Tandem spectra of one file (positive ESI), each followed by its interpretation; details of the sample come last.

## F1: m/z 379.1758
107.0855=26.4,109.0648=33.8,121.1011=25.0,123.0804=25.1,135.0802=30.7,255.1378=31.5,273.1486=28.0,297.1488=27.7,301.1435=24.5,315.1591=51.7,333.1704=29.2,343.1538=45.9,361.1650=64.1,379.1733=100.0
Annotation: Likely formula C20H26O7 ([M+H]+, ion C20H27O7+). (p = 0.95). tR 6.1 min.
Peaks:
  107.0855 C8H11+
  109.0648 C7H9O+
  255.1378 C17H19O2+ loss of C3H8O5
  273.1486 C17H21O3+ loss of C3H6O4
  297.1488 C19H21O3+ loss of CH6O4
  301.1435 C18H21O4+ loss of C2H6O3
  315.1591 C19H23O4+ loss of CH2O2 + H2O
  333.1704 C19H25O5+ loss of CH2O2
  343.1538 C20H23O5+ loss of 2 H2O
  361.1650 C20H25O6+ loss of H2O
  379.1733 C20H27O7+ (precursor)

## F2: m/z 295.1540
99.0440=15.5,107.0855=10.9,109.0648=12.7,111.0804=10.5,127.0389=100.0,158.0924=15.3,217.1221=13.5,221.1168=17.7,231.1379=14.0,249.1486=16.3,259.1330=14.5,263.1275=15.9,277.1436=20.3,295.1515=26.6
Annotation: Ion formula C16H23O5+; adduct and structure open. (p = 0.99). tR 6.4 min.
Peaks:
  99.0440 C5H7O2+ loss of C11H16O3
  107.0855 C8H11+ loss of C8H12O5
  109.0648 C7H9O+ loss of C9H14O4
  111.0804 C7H11O+ loss of C9H12O4
  127.0389 C6H7O3+ loss of C10H16O2
  217.1221 C14H17O2+ loss of C2H6O3
  221.1168 C13H17O3+ loss of C3H6O2
  231.1379 C15H19O2+ loss of CH2O2 + H2O
  249.1486 C15H21O3+ loss of CH2O2
  259.1330 C16H19O3+ loss of 2 H2O
  263.1275 C15H19O4+ loss of CH4O
  277.1436 C16H21O4+ loss of H2O
  295.1515 C16H23O5+ (precursor)

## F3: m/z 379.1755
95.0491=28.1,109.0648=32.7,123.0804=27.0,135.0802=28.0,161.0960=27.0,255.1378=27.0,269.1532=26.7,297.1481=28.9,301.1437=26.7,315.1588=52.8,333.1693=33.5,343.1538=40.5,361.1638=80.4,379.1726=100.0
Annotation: Unknown. tR 6.4 min.

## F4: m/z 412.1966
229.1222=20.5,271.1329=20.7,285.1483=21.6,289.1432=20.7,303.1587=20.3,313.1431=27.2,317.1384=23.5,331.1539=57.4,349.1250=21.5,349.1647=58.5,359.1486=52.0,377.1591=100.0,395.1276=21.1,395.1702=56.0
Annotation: Likely formula C20H26O8 ([M+NH4]+, ion C20H30NO8+). (p = 0.93). tR 5.9 min.
Peaks:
  229.1222 C15H17O2+ loss of C5H13NO6
  271.1329 C17H19O3+ loss of C3H11NO5
  285.1483 C18H21O3+ loss of C2H9NO5
  289.1432 C17H21O4+ loss of C3H9NO4
  303.1587 C18H23O4+ loss of C2H7NO4
  313.1431 C19H21O4+ loss of CH9NO4
  317.1384 C18H21O5+ loss of C2H9NO3
  331.1539 C19H23O5+ loss of CH7NO3
  349.1647 C19H25O6+ loss of CH5NO2
  359.1486 C20H23O6+ loss of 2 H2O + NH3
  377.1591 C20H25O7+ loss of H2O + NH3
  395.1702 C20H27O8+ loss of NH3

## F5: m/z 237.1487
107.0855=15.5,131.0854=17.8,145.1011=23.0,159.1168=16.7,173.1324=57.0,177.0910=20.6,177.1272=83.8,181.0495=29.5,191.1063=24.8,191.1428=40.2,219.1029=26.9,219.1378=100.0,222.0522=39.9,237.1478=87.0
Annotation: Ion formula C14H21O3+; adduct and structure open. (p = 1.00). tR 6.0 min.
Peaks:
  107.0855 C8H11+ loss of C6H10O3
  131.0854 C10H11+ loss of C4H10O3
  145.1011 C11H13+ loss of C3H8O3
  159.1168 C12H15+ loss of C2H6O3
  173.1324 C13H17+ loss of CH2O2 + H2O
  177.0910 C11H13O2+ loss of C3H8O
  177.1272 C12H17O+ loss of C2H4O2
  191.1063 C12H15O2+ loss of C2H6O
  191.1428 C13H19O+ loss of CH2O2
  219.1378 C14H19O2+ loss of H2O
  237.1478 C14H21O3+ (precursor)

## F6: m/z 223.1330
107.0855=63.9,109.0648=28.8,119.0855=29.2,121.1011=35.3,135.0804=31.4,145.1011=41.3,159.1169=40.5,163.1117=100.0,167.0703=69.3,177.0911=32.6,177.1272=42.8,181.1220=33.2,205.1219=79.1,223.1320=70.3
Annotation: Ion formula C13H19O3+; adduct and structure open. (p = 1.00). tR 6.0 min.
Peaks:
  107.0855 C8H11+ loss of C5H8O3
  109.0648 C7H9O+ loss of C6H10O2
  119.0855 C9H11+ loss of C4H8O3
  145.1011 C11H13+ loss of C2H6O3
  159.1169 C12H15+ loss of CH2O2 + H2O
  163.1117 C11H15O+ loss of C2H4O2
  167.0703 C9H11O3+ loss of C4H8
  177.0911 C11H13O2+ loss of C2H6O
  177.1272 C12H17O+ loss of CH2O2
  181.1220 C11H17O2+ loss of C2H2O
  205.1219 C13H17O2+ loss of H2O
  223.1320 C13H19O3+ (precursor)

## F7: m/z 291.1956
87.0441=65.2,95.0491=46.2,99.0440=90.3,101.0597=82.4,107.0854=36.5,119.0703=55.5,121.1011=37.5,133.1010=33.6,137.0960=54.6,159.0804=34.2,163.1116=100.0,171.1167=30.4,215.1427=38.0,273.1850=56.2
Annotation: Unknown. tR 6.2 min.

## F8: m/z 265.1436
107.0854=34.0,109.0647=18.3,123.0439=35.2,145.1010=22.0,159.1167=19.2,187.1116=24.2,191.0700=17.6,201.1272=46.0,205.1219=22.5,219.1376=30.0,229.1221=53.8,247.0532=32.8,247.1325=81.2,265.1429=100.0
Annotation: Ion formula C15H21O4+; adduct and structure open. Class: Prenol lipids. (p = 1.00). tR 6.0 min.
Peaks:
  107.0854 C8H11+ loss of C7H10O4
  109.0647 C7H9O+ loss of C8H12O3
  123.0439 C7H7O2+ loss of C8H14O2
  145.1010 C11H13+ loss of C4H8O4
  159.1167 C12H15+ loss of C3H6O4
  187.1116 C13H15O+ loss of C2H6O3
  191.0700 C11H11O3+ loss of C4H10O
  201.1272 C14H17O+ loss of CH2O2 + H2O
  205.1219 C13H17O2+ loss of C2H4O2
  219.1376 C14H19O2+ loss of CH2O2
  229.1221 C15H17O2+ loss of 2 H2O
  247.1325 C15H19O3+ loss of H2O
  265.1429 C15H21O4+ (precursor)

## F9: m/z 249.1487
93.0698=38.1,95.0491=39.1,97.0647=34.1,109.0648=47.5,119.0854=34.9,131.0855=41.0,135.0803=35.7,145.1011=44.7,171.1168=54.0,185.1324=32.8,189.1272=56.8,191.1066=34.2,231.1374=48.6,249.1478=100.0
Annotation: [M+H]+ of C15H20O3. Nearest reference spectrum Damsin, C=C1C(=O)OC2C1CCC(C)C1CCC(=O)C12C; the fit is partial, so an isomer is as likely. Class: Prenol lipids. tR 6.0 min.
Peaks:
  93.0698 C7H9+ loss of C8H12O3
  97.0647 C6H9O+ loss of C9H12O2
  109.0648 C7H9O+ loss of C8H12O2
  119.0854 C9H11+ loss of C6H10O3
  131.0855 C10H11+ loss of C5H10O3
  145.1011 C11H13+ loss of C4H8O3
  171.1168 C13H15+ loss of C2H6O3
  185.1324 C14H17+ loss of CH2O2 + H2O
  189.1272 C13H17O+ loss of C2H4O2
  191.1066 C12H15O2+ loss of C3H6O
  231.1374 C15H19O2+ loss of H2O
  249.1478 C15H21O3+ (precursor)

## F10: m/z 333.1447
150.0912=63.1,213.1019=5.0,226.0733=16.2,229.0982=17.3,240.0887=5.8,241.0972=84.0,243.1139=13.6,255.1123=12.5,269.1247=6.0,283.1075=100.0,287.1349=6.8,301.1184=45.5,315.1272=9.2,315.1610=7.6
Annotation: Likely formula C17H20N2O5 ([M+H]+, ion C17H21N2O5+). (p = 0.94). tR 5.9 min.
Peaks:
  150.0912 C9H12NO+ loss of C8H9NO4
  213.1019 C13H13N2O+ loss of C4H8O4
  226.0733 C13H10N2O2+•
  241.0972 C14H13N2O2+ loss of C3H8O3
  255.1123 C15H15N2O2+ loss of C2H6O3
  283.1075 C16H15N2O3+ loss of CH6O2
  301.1184 C16H17N2O4+ loss of CH4O

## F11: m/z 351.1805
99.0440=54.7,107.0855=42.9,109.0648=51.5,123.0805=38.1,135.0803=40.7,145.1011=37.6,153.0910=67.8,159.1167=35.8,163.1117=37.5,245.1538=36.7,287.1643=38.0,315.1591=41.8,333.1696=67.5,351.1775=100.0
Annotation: Unassigned. tR 6.3 min.

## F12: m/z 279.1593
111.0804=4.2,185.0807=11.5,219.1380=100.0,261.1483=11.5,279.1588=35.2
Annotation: Ion formula C16H23O4+; adduct and structure open. (p = 0.99). tR 6.1 min.
Peaks:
  111.0804 C7H11O+ loss of C9H12O3
  185.0807 C9H13O4+ loss of C7H10
  219.1380 C14H19O2+ loss of C2H4O2
  261.1483 C16H21O3+ loss of H2O
  279.1588 C16H23O4+ (precursor)

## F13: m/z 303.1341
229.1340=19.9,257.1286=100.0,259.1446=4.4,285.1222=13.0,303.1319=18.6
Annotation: Ion formula C16H19N2O4+; adduct and structure open. (p = 1.00). tR 5.8 min.
Peaks:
  229.1340 C14H17N2O+ loss of C2H2O3
  257.1286 C15H17N2O2+ loss of CH2O2
  259.1446 C15H19N2O2+ loss of CO2
  303.1319 C16H19N2O4+ (precursor)

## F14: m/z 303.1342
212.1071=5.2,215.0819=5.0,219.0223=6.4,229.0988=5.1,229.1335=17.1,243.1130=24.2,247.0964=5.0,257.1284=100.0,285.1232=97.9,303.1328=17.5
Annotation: Ion formula C16H19N2O4+; adduct and structure open. (p = 1.00). tR 5.9 min.
Peaks:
  212.1071 C14H14NO+ loss of C2H5NO3
  215.0819 C12H11N2O2+ loss of C4H8O2
  229.1335 C14H17N2O+ loss of C2H2O3
  243.1130 C14H15N2O2+ loss of C2H4O2
  247.0964 C14H15O4+ loss of C2H4N2
  257.1284 C15H17N2O2+ loss of CH2O2
  285.1232 C16H17N2O3+ loss of H2O
  303.1328 C16H19N2O4+ (precursor)

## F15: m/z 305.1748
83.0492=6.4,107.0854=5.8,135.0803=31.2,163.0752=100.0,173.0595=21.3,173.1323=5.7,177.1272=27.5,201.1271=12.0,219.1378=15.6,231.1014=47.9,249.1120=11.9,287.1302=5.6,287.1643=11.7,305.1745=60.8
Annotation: Ion formula C18H25O4+; adduct and structure open. (p = 0.99). tR 6.3 min.
Peaks:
  83.0492 C5H7O+
  107.0854 C8H11+ loss of C10H14O4
  163.0752 C10H11O2+ loss of C8H14O2
  173.0595 C11H9O2+ loss of C7H16O2
  173.1323 C13H17+ loss of C5H8O4
  177.1272 C12H17O+ loss of C6H8O3
  201.1271 C14H17O+ loss of C4H8O3
  219.1378 C14H19O2+ loss of C4H6O2
  231.1014 C14H15O3+ loss of C4H10O
  249.1120 C14H17O4+ loss of C4H8
  287.1643 C18H23O3+ loss of H2O
  305.1745 C18H25O4+ (precursor)

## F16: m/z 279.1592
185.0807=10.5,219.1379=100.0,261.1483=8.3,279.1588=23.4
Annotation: Ion formula C16H23O4+; adduct and structure open. (p = 0.99). tR 6.0 min.
Peaks:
  185.0807 C9H13O4+ loss of C7H10
  219.1379 C14H19O2+ loss of C2H4O2
  261.1483 C16H21O3+ loss of H2O
  279.1588 C16H23O4+ (precursor)

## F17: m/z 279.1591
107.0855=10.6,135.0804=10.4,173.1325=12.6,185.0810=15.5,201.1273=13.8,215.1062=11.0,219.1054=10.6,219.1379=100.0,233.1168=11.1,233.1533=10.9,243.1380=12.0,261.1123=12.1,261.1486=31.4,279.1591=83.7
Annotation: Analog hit: artemisinin | CC1CCC2C(C)C(=O)OC3OC4(C)CCC1C32OO4 | [M+H-H2O]+ | delta +14.0157 | +CH2. Ion formula C16H23O4+. The formula is firmer than the structure. tR 6.2 min.
Peaks:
  107.0855 C8H11+ loss of C8H12O4
  173.1325 C13H17+ loss of C3H6O4
  201.1273 C14H17O+ loss of C2H6O3
  219.1379 C14H19O2+ loss of C2H4O2
  233.1533 C15H21O2+ loss of CH2O2
  243.1380 C16H19O2+ loss of 2 H2O
  261.1486 C16H21O3+ loss of H2O
  279.1591 C16H23O4+ (precursor)

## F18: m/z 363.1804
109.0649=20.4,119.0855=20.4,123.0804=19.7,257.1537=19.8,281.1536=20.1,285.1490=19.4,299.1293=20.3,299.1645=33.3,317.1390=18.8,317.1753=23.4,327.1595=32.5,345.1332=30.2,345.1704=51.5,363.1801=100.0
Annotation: Likely formula C20H26O6 ([M+H]+, ion C20H27O6+). (p = 0.89). tR 6.1 min.
Peaks:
  109.0649 C7H9O+
  119.0855 C9H11+
  257.1537 C17H21O2+ loss of C3H6O4
  281.1536 C19H21O2+ loss of CH6O4
  285.1490 C18H21O3+ loss of C2H6O3
  299.1645 C19H23O3+ loss of CH2O2 + H2O
  317.1390 C18H21O5+ loss of C2H6O
  317.1753 C19H25O4+ loss of CH2O2
  327.1595 C20H23O4+ loss of 2 H2O
  345.1704 C20H25O5+ loss of H2O
  363.1801 C20H27O6+ (precursor)

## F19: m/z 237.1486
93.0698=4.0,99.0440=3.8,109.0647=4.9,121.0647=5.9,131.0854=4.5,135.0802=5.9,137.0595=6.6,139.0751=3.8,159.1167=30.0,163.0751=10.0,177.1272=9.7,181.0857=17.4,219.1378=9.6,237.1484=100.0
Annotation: Ion formula C14H21O3+; adduct and structure open. (p = 1.00). tR 6.2 min.
Peaks:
  93.0698 C7H9+ loss of C7H12O3
  99.0440 C5H7O2+ loss of C9H14O
  109.0647 C7H9O+ loss of C7H12O2
  121.0647 C8H9O+ loss of C6H12O2
  131.0854 C10H11+ loss of C4H10O3
  137.0595 C8H9O2+ loss of C6H12O
  139.0751 C8H11O2+ loss of C6H10O
  159.1167 C12H15+ loss of C2H6O3
  163.0751 C10H11O2+ loss of C4H10O
  177.1272 C12H17O+ loss of C2H4O2
  181.0857 C10H13O3+ loss of C4H8
  219.1378 C14H19O2+ loss of H2O
  237.1484 C14H21O3+ (precursor)

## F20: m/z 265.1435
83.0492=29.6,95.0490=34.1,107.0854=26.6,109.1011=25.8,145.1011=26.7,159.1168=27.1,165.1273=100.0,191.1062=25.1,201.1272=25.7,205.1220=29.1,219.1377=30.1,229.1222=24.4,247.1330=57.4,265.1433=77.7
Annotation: Ion formula C15H21O4+; adduct and structure open. (p = 1.00). tR 6.1 min.
Peaks:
  83.0492 C5H7O+ loss of C10H14O3
  95.0490 C6H7O+ loss of C9H14O3
  107.0854 C8H11+ loss of C7H10O4
  109.1011 C8H13+ loss of C7H8O4
  145.1011 C11H13+ loss of C4H8O4
  159.1168 C12H15+ loss of C3H6O4
  165.1273 C11H17O+ loss of C4H4O3
  191.1062 C12H15O2+ loss of C3H6O2
  201.1272 C14H17O+ loss of CH2O2 + H2O
  205.1220 C13H17O2+ loss of C2H4O2
  219.1377 C14H19O2+ loss of CH2O2
  229.1222 C15H17O2+ loss of 2 H2O
  247.1330 C15H19O3+ loss of H2O
  265.1433 C15H21O4+ (precursor)

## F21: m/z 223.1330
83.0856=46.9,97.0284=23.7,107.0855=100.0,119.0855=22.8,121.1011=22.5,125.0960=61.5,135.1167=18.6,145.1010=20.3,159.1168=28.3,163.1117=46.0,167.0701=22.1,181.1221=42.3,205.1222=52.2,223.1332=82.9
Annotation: Ion formula C13H19O3+; adduct and structure open. (p = 1.00). tR 5.7 min.
Peaks:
  83.0856 C6H11+ loss of C7H8O3
  97.0284 C5H5O2+ loss of C8H14O
  107.0855 C8H11+ loss of C5H8O3
  119.0855 C9H11+ loss of C4H8O3
  125.0960 C8H13O+ loss of C5H6O2
  135.1167 C10H15+ loss of C3H4O3
  145.1010 C11H13+ loss of C2H6O3
  159.1168 C12H15+ loss of CH2O2 + H2O
  163.1117 C11H15O+ loss of C2H4O2
  167.0701 C9H11O3+ loss of C4H8
  181.1221 C11H17O2+ loss of C2H2O
  205.1222 C13H17O2+ loss of H2O
  223.1332 C13H19O3+ (precursor)

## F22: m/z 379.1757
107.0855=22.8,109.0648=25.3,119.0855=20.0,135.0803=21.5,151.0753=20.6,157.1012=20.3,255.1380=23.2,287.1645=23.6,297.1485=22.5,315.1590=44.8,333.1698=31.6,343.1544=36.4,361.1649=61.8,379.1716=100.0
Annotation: Not annotated. tR 5.9 min.

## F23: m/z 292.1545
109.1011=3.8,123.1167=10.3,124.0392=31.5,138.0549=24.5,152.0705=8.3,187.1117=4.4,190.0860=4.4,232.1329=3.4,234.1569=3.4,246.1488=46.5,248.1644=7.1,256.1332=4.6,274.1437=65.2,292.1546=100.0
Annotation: Likely formula C16H21NO4 ([M+H]+, ion C16H22NO4+). (p = 0.95). tR 5.7 min.
Peaks:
  109.1011 C8H13+ loss of C8H9NO4
  123.1167 C9H15+ loss of C7H7NO4
  124.0392 C6H6NO2+ loss of C10H16O2
  138.0549 C7H8NO2+ loss of C9H14O2
  152.0705 C8H10NO2+ loss of C8H12O2
  187.1117 C13H15O+ loss of C3H7NO3
  190.0860 C11H12NO2+ loss of C5H10O2
  232.1329 C14H18NO2+ loss of C2H4O2
  246.1488 C15H20NO2+ loss of CH2O2
  248.1644 C15H22NO2+ loss of CO2
  256.1332 C16H18NO2+ loss of 2 H2O
  274.1437 C16H20NO3+ loss of H2O
  292.1546 C16H22NO4+ (precursor)

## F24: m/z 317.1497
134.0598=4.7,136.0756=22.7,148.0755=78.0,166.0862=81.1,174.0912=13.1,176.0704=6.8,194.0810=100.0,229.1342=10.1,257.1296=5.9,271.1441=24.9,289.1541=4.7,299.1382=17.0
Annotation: Likely formula C17H20N2O4 ([M+H]+, ion C17H21N2O4+). (p = 0.85). tR 5.9 min.
Ranked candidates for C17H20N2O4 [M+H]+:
  Cc1c(C=O)[nH]c(Cc2[nH]c(C=O)c(C)c2CCC(=O)O)c1C (in silico) 13%
  Cc1c(C=O)[nH]c(Cc2[nH]c(C=O)c(CCC(=O)O)c2C)c1C (in silico) 3%
  none of these 84%
Peaks:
  134.0598 C8H8NO+ loss of C9H13NO3
  136.0756 C8H10NO+ loss of C9H11NO3
  148.0755 C9H10NO+ loss of C8H11NO3
  166.0862 C9H12NO2+ loss of C8H9NO2
  174.0912 C11H12NO+ loss of C6H9NO3
  176.0704 C10H10NO2+ loss of C7H11NO2
  194.0810 C10H12NO3+ loss of C7H9NO
  229.1342 C14H17N2O+ loss of C3H4O3
  271.1441 C16H19N2O2+ loss of CH2O2
  289.1541 C16H21N2O3+ loss of CO
  299.1382 C17H19N2O3+ loss of H2O

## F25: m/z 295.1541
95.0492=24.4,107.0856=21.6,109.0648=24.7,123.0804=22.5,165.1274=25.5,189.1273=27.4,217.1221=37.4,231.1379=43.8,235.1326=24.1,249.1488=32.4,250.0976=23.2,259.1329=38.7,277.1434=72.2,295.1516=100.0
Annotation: No annotation. tR 5.8 min.

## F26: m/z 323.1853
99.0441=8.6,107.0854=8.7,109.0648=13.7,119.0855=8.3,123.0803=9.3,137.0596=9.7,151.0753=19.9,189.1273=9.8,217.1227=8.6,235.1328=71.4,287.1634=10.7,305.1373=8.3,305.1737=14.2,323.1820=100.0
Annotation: Not annotated. tR 6.3 min.

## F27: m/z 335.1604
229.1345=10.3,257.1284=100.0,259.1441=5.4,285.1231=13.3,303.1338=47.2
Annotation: Likely formula C17H22N2O5 ([M+H]+, ion C17H23N2O5+). (p = 0.95). tR 5.8 min.
Peaks:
  257.1284 C15H17N2O2+ loss of C2H6O3
  259.1441 C15H19N2O2+ loss of C2H4O3
  285.1231 C16H17N2O3+ loss of CH6O2
  303.1338 C16H19N2O4+ loss of CH4O

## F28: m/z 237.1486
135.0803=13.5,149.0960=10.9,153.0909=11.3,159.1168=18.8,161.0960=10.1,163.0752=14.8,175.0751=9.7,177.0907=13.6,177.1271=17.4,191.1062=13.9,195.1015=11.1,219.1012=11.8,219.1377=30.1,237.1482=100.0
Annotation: Ion formula C14H21O3+; adduct and structure open. (p = 1.00). tR 5.8 min.
Peaks:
  149.0960 C10H13O+ loss of C4H8O2
  153.0909 C9H13O2+ loss of C5H8O
  159.1168 C12H15+ loss of C2H6O3
  161.0960 C11H13O+ loss of C3H8O2
  163.0752 C10H11O2+ loss of C4H10O
  175.0751 C11H11O2+ loss of C3H10O
  177.0907 C11H13O2+ loss of C3H8O
  177.1271 C12H17O+ loss of C2H4O2
  191.1062 C12H15O2+ loss of C2H6O
  195.1015 C11H15O3+ loss of C3H6
  219.1377 C14H19O2+ loss of H2O
  237.1482 C14H21O3+ (precursor)

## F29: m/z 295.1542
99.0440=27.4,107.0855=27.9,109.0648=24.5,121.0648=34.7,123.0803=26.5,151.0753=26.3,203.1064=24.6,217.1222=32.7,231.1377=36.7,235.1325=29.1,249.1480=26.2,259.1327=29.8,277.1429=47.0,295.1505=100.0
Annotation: No confident match or formula. tR 6.0 min.

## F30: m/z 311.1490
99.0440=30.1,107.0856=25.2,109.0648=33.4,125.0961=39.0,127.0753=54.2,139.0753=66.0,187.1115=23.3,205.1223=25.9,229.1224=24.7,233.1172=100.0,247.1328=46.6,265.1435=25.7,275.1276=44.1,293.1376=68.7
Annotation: Not annotated. tR 5.8 min.

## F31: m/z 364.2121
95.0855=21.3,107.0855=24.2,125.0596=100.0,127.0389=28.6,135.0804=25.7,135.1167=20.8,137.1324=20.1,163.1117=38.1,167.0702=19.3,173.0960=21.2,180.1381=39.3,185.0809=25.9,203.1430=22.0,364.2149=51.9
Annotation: No confident match or formula. tR 6.0 min.

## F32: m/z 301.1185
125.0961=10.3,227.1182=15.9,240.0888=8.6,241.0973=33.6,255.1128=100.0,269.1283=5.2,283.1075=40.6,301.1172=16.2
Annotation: Ion formula C16H17N2O4+; adduct and structure open. (p = 1.00). tR 6.0 min.
Peaks:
  125.0961 C8H13O+ loss of C8H4N2O3
  227.1182 C14H15N2O+ loss of C2H2O3
  241.0973 C14H13N2O2+ loss of C2H4O2
  255.1128 C15H15N2O2+ loss of CH2O2
  283.1075 C16H15N2O3+ loss of H2O
  301.1172 C16H17N2O4+ (precursor)

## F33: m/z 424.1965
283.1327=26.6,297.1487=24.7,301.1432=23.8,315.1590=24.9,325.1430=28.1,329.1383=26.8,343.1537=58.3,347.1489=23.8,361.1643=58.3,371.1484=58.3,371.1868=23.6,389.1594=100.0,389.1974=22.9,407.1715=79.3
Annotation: Likely formula C21H26O8 ([M+NH4]+, ion C21H30NO8+). (p = 0.92). tR 5.7 min.
Peaks:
  283.1327 C18H19O3+ loss of C3H11NO5
  297.1487 C19H21O3+ loss of C2H9NO5
  301.1432 C18H21O4+ loss of C3H9NO4
  315.1590 C19H23O4+ loss of C2H7NO4
  325.1430 C20H21O4+ loss of CH9NO4
  329.1383 C19H21O5+ loss of C2H9NO3
  343.1537 C20H23O5+ loss of CH7NO3
  347.1489 C19H23O6+ loss of C2H7NO2
  361.1643 C20H25O6+ loss of CH5NO2
  371.1484 C21H23O6+ loss of 2 H2O + NH3
  389.1594 C21H25O7+ loss of H2O + NH3

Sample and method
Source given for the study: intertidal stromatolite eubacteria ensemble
Mass spectrometer: Q Exactive
Material: pool water (dissolved organic matter)
Extract: methanol (100%)
Setting: stromatolite barrage pool
Method: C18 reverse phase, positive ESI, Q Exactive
Site: S6
Data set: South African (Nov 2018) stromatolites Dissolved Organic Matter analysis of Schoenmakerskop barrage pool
